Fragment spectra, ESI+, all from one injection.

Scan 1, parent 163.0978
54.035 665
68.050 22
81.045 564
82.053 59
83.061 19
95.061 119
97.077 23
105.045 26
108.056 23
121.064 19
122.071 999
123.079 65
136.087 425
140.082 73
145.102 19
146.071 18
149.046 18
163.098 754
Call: Ion formula C8H11N4+; adduct and structure open. tR 689 s.
Peak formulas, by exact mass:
  m/z 54.035 C3H4N+
  m/z 81.045 C4H5N2+ (C4H6N2 lost)
  m/z 95.061 C5H7N2+ (C3H4N2 lost)
  m/z 122.071 C6H8N3+ (C2H3N lost)
  m/z 136.087 C7H10N3+ (HCN lost)
  m/z 163.098 C8H11N4+ (precursor)

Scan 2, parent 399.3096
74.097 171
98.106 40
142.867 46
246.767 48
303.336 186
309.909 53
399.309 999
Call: No annotation. tR 737 s.

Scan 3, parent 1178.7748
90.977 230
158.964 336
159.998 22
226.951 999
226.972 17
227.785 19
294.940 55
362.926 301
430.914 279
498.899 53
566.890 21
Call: No annotation. tR 761 s.

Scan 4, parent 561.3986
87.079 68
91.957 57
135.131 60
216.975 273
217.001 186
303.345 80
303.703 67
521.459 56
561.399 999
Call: No annotation. tR 744 s.

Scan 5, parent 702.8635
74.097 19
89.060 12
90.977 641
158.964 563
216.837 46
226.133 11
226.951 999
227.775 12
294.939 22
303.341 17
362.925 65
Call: Not annotated. tR 736 s.

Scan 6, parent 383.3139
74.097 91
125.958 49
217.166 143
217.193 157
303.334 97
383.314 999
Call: Unassigned. tR 672 s.

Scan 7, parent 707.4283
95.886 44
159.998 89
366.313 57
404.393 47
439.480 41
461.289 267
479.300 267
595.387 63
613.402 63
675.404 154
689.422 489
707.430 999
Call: Unknown. tR 696 s.

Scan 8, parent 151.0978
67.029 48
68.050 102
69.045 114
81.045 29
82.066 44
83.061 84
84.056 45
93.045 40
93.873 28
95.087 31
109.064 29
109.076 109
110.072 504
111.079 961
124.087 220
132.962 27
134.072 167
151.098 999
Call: Ion formula C7H11N4+; adduct and structure open. tR 678 s.
Peak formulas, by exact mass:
  m/z 67.029 C3H3N2+ (C4H8N2 lost)
  m/z 68.050 C4H6N+ (C3H5N3 lost)
  m/z 69.045 C3H5N2+ (C4H6N2 lost)
  m/z 82.066 C5H8N+ (C2H3N3 lost)
  m/z 83.061 C4H7N2+ (C3H4N2 lost)
  m/z 84.056 C3H6N3+ (C4H5N lost)
  m/z 93.045 C5H5N2+ (C2H6N2 lost)
  m/z 109.076 C6H9N2+ (CH2N2 lost)
  m/z 110.072 C5H8N3+ (C2H3N lost)
  m/z 124.087 C6H10N3+ (HCN lost)
  m/z 134.072 C7H8N3+ (NH3 lost)
  m/z 151.098 C7H11N4+ (precursor)

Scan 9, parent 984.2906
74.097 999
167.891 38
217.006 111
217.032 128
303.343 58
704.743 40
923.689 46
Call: Not annotated. tR 682 s.

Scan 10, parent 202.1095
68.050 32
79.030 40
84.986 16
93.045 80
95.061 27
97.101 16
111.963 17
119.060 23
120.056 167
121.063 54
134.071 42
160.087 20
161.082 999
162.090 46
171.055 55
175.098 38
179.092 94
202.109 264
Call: Ion formula C10H12N5+; adduct and structure open. tR 684 s.
Peak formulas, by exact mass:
  m/z 93.045 C5H5N2+
  m/z 120.056 C6H6N3+ (C4H6N2 lost)
  m/z 134.071 C7H8N3+ (C3H4N2 lost)
  m/z 161.082 C8H9N4+ (C2H3N lost)
  m/z 202.109 C10H12N5+ (precursor)

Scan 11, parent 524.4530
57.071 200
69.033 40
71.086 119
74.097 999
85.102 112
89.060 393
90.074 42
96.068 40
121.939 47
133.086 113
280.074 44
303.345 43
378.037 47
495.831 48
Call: Ion formula C28H62NO7+; adduct and structure open. Likely class: Organooxygen compounds. tR 682 s.
Peak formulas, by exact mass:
  m/z 57.071 C4H9+
  m/z 71.086 C5H11+
  m/z 85.102 C6H13+

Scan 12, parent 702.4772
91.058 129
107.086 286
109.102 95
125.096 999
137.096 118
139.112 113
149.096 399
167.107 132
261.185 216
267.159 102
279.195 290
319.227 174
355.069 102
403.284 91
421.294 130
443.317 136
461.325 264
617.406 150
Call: Ion C37H68NO11+, likely [M+NH4]+ of C37H64O11; structure open. tR 690 s.
Possible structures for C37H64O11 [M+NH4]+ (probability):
  CCC1(C2OC(C3OC(O)(CO)C(C)CC3C)CC2C)CCC(C2(C)CCC3(CC(O)C(C)C(C(C)C(OC)C(C)C(=O)OC)O3)O2)O1, p=0.12
  CCC1(C2OC(C3OC(CO)(OC)C(C)CC3C)CC2C)CCC(C2(C)CCC3(CC(O)C(C)C(C(C)C(OC)C(C)C(=O)O)O3)O2)O1, p=0.04
  CCC1(C2CCC(CC)(C3OC(C4OC(O)(CO)C(C)CC4C)CC3C)O2)CCC2(CC(O)C(C)C(C(C)C(OC)C(C)C(=O)O)O2)O1, p=0.03
  not listed, p=0.81
Peak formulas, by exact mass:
  m/z 107.086 C8H11+
  m/z 109.102 C8H13+
  m/z 125.096 C8H13O+
  m/z 137.096 C9H13O+
  m/z 139.112 C9H15O+
  m/z 149.096 C10H13O+
  m/z 167.107 C10H15O2+
  m/z 261.185 C17H25O2+
  m/z 267.159 C15H23O4+
  m/z 279.195 C17H27O3+
  m/z 319.227 C20H31O3+
  m/z 421.294 C25H41O5+
  m/z 617.406 C36H57O8+ (CH11NO3 lost)

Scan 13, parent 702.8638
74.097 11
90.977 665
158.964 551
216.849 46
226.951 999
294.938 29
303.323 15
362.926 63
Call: Unknown. tR 753 s.

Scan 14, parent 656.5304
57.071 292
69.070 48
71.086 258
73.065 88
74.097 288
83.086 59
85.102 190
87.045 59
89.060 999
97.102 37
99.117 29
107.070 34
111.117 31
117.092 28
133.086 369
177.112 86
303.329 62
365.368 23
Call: Ion formula C34H74NO10+; adduct and structure open. Likely class: Organooxygen compounds. tR 681 s.
Peak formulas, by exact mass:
  m/z 57.071 C4H9+
  m/z 69.070 C5H9+
  m/z 71.086 C5H11+
  m/z 73.065 C4H9O+
  m/z 83.086 C6H11+
  m/z 85.102 C6H13+
  m/z 87.045 C4H7O2+

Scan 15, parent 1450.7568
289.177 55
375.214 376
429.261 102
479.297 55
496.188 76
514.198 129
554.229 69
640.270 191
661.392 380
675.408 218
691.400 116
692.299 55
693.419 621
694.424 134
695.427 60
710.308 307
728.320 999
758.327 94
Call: Unknown. tR 692 s.

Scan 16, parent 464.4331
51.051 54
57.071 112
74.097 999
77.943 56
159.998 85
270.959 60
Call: Unknown. tR 699 s.

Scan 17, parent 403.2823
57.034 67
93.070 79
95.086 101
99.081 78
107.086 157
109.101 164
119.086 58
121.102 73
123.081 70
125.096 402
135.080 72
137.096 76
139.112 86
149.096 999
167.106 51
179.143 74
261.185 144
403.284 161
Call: Ion formula C25H39O4+; adduct and structure open. tR 690 s.
Peak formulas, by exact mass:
  m/z 57.034 C3H5O+
  m/z 93.070 C7H9+
  m/z 95.086 C7H11+
  m/z 99.081 C6H11O+
  m/z 107.086 C8H11+
  m/z 109.101 C8H13+
  m/z 119.086 C9H11+
  m/z 121.102 C9H13+
  m/z 123.081 C8H11O+
  m/z 125.096 C8H13O+
  m/z 135.080 C9H11O+
  m/z 137.096 C9H13O+
  m/z 139.112 C9H15O+
  m/z 149.096 C10H13O+
  m/z 167.106 C10H15O2+
  m/z 179.143 C12H19O+
  m/z 261.185 C17H25O2+
  m/z 403.284 C25H39O4+ (precursor)

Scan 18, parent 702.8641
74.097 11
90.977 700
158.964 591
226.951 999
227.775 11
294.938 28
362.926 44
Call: Unknown. tR 742 s.

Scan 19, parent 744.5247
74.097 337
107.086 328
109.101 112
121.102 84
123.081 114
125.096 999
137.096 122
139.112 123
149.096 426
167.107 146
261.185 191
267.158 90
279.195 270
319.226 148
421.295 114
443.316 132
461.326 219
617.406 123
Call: Ion formula C40H74NO11+; adduct and structure open. tR 687 s.
Peak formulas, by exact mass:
  m/z 107.086 C8H11+
  m/z 109.101 C8H13+
  m/z 121.102 C9H13+
  m/z 123.081 C8H11O+
  m/z 125.096 C8H13O+
  m/z 137.096 C9H13O+
  m/z 139.112 C9H15O+
  m/z 149.096 C10H13O+
  m/z 167.107 C10H15O2+
  m/z 261.185 C17H25O2+
  m/z 267.158 C15H23O4+
  m/z 279.195 C17H27O3+
  m/z 319.226 C20H31O3+
  m/z 421.295 C25H41O5+

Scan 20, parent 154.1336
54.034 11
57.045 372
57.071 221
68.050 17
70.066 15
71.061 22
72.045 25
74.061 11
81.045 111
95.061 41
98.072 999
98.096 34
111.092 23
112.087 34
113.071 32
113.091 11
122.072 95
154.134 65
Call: Ion C8H16N3+, likely [M+H]+ of C8H15N3; structure open. tR 686 s.
Peak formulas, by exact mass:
  m/z 57.045 C2H5N2+ (C6H11N lost)
  m/z 57.071 C4H9+ (C4H7N3 lost)
  m/z 81.045 C4H5N2+ (C4H11N lost)
  m/z 95.061 C5H7N2+ (C3H9N lost)
  m/z 98.072 C4H8N3+ (C4H8 lost)
  m/z 154.134 C8H16N3+ (precursor)

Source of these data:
Mass spectrometer: Q Exactive HF
Preparation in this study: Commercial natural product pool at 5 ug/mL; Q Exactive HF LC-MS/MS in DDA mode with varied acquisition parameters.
Run details: dose: 5 ug/mL; material: commercial natural products pool; method: DDA, MS2 resolution 15K
Data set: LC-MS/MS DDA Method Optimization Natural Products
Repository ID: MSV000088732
